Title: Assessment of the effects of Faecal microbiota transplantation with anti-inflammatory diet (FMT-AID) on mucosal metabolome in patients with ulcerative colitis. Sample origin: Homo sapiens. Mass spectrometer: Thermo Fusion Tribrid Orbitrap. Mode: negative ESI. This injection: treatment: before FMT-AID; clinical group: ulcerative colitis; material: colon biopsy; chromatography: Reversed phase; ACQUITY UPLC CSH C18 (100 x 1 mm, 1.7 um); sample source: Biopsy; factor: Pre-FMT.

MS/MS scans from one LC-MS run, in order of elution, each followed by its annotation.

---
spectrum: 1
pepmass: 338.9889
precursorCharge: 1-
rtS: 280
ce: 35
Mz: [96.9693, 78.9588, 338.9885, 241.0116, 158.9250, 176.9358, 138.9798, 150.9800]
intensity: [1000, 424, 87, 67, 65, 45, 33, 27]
Likely formula C6H14O12P2 ([M-H]-, ion C6H13O12P2-). Class: Organooxygen compounds.
Annotated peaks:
  338.9885 precursor
  241.0116 C6H10O8P- (H3PO4 lost)
  96.9693 H2O4P-
  78.9588 O3P-
Candidates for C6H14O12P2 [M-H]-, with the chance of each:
  Fosfructose, O=P(O)(O)OCC1OC(O)(COP(=O)(O)O)C(O)C1O 30%
  1,6-di-O-phosphono-fructose, O=C(COP(=O)(O)O)C(O)C(O)C(O)COP(=O)(O)O 14%
  Fructose 2,6-bisphosphate, O=P(O)(O)OCC1OC(CO)(OP(=O)(O)O)C(O)C1O 13%
  none of these 43%

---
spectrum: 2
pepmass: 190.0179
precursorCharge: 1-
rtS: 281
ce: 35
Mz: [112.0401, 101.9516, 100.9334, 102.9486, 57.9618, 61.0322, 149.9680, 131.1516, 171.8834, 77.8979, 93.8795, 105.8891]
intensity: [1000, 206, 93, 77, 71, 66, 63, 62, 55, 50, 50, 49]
Likely formula C6H9NO4S ([M-H]-, ion C6H8NO4S-). Class: Carboxylic acids and derivatives.
Annotated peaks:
  112.0401 C5H6NO2- (CH2O2S lost)
Candidates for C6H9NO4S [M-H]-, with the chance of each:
  2-methyl-1,3-thiazolidine-2,4-dicarboxylic acid, CC1(C(=O)O)NC(C(=O)O)CS1 14%
  2-(2-oxopropanoylamino)-3-sulfanylpropanoic acid, CC(=O)C(=O)NC(CS)C(=O)O (in silico) 4%
  none of these 82%

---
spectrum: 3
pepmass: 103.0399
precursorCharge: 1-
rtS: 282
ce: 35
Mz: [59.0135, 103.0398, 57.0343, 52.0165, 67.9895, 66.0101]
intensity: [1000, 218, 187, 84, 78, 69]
The ion is C4H7O3-.
Annotated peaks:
  103.0398 precursor
  59.0135 C2H3O2- (C2H4O lost)
  57.0343 C3H5O- (CH2O2 lost)
